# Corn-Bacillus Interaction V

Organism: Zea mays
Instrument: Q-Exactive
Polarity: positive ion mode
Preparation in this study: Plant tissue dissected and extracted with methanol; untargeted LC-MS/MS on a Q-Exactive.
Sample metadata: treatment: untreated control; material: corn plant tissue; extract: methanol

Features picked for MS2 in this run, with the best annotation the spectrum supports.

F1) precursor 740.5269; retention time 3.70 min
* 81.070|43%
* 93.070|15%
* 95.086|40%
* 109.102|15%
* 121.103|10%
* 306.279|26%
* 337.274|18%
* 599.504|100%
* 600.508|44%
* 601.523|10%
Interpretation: [M+H]+ of PE 36:4, C41H74NO8P (rule-based lipid annotation).
Peaks: 81.070 = C6H9+; 93.070 = C7H9+; 95.086 = C7H11+; 306.279 = C20H36NO+; 337.274 = C21H37O3+; 599.504 = C39H67O4+; 601.523 = C39H69O4+

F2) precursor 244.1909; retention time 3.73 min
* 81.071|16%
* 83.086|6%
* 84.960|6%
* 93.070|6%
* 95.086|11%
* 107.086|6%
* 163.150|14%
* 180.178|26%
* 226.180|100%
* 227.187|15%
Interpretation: Likely formula C13H25NO3 ([M+H]+, ion C13H26NO3+). Class: Fatty Acyls.
Peaks: 81.071 = C6H9+; 83.086 = C6H11+; 93.070 = C7H9+; 95.086 = C7H11+; 107.086 = C8H11+; 226.180 = C13H24NO2+
Structure candidates for C13H25NO3 [M+H]+, most likely first: 0.21 13-amino-13-oxotridecanoic acid, NC(=O)CCCCCCCCCCCC(=O)O (in silico); 0.79 not listed

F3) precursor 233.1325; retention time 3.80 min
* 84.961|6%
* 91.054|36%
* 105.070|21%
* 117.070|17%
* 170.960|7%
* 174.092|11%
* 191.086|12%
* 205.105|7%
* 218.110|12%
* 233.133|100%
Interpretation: Ion formula C18H17+; adduct and structure open.
Peaks: 91.054 = C7H7+; 105.070 = C8H9+; 117.070 = C9H9+; 191.086 = C15H11+; 218.110 = C17H14+•; 233.133 = C18H17+ precursor

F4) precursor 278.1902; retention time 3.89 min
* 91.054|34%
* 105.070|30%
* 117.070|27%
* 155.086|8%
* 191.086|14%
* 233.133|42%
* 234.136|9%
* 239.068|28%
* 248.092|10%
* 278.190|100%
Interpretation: Ion formula C20H24N+; adduct and structure open. Class: Dibenzocycloheptenes.
Peaks: 91.054 = C7H7+; 105.070 = C8H9+; 117.070 = C9H9+; 155.086 = C12H11+; 191.086 = C15H11+; 233.133 = C18H17+; 278.190 = C20H24N+ precursor

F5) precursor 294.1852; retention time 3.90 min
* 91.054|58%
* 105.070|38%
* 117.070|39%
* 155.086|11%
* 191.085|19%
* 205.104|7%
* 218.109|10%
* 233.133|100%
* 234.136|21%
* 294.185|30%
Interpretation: Ion formula C20H24NO+; adduct and structure open. Class: Dibenzocycloheptenes.
Peaks: 91.054 = C7H7+; 105.070 = C8H9+; 117.070 = C9H9+; 155.086 = C12H11+; 191.085 = C15H11+; 233.133 = C18H17+; 294.185 = C20H24NO+ precursor

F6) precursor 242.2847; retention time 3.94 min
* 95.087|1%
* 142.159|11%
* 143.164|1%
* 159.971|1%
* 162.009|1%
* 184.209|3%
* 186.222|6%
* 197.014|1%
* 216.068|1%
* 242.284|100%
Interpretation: Best structure, with high confidence: Tetrabutylammonium, CCCC[N+](CCCC)(CCCC)CCCC (C16H36N, [M]+). Class: Organonitrogen compounds.
Peaks: 142.159 = C9H20N+; 186.222 = C12H28N+; 242.284 = C16H36N+ precursor
Structure candidates for C16H36N [M]+, most likely first: 0.92 Tetrabutylammonium, CCCC[N+](CCCC)(CCCC)CCCC; 0.08 not listed

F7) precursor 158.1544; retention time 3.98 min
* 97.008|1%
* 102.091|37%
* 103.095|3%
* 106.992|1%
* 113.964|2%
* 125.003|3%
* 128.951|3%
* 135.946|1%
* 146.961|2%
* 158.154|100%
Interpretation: Likely formula C9H19NO ([M+H]+, ion C9H20NO+).
Peaks: 102.091 = C5H12NO+; 158.154 = C9H20NO+ precursor

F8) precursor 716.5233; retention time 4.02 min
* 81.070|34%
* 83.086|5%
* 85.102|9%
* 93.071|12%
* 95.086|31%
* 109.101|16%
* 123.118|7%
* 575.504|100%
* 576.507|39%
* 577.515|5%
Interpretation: PE 34:2, C39H74NO8P, [M+H]+; phosphatidylethanolamine by its class-specific fragments. Only the total of carbons and double bonds is known.
Peaks: 81.070 = C6H9+; 83.086 = C6H11+; 85.102 = C6H13+; 93.071 = C7H9+; 95.086 = C7H11+; 109.101 = C8H13+; 123.118 = C9H15+; 575.504 = C37H67O4+

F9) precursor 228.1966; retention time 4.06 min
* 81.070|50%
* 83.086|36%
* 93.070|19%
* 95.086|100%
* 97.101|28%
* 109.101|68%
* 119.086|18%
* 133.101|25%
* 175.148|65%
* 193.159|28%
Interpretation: Ion formula C13H26NO2+; adduct and structure open. Class: Fatty Acyls.
Peaks: 81.070 = C6H9+; 83.086 = C6H11+; 93.070 = C7H9+; 95.086 = C7H11+; 97.101 = C7H13+; 109.101 = C8H13+; 119.086 = C9H11+; 133.101 = C10H13+; 175.148 = C13H19+; 193.159 = C13H21O+

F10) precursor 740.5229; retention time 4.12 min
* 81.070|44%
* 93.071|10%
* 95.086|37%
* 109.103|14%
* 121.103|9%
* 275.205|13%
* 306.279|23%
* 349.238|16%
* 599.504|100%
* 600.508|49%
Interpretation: Lipid: PE 36:4 (C41H74NO8P, [M+H]+).
Peaks: 81.070 = C6H9+; 95.086 = C7H11+; 306.279 = C20H36NO+; 349.238 = C21H33O4+; 599.504 = C39H67O4+

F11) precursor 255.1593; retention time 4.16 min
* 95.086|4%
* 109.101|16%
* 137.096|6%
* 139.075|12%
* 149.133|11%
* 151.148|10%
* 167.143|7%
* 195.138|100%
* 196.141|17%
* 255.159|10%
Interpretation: Likely formula C14H22O4 ([M+H]+, ion C14H23O4+).
Peaks: 95.086 = C7H11+; 109.101 = C8H13+; 137.096 = C9H13O+; 139.075 = C8H11O2+; 149.133 = C11H17+; 151.148 = C11H19+; 167.143 = C11H19O+; 195.138 = C12H19O2+; 255.159 = C14H23O4+ precursor

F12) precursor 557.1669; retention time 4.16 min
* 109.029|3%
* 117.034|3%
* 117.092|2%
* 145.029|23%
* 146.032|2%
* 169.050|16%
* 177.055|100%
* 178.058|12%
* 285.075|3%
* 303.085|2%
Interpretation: Ion formula C28H29O12+; adduct and structure open. Class: Cinnamic acids and derivatives.
Peaks: 145.029 = C9H5O2+; 169.050 = C8H9O4+; 177.055 = C10H9O3+
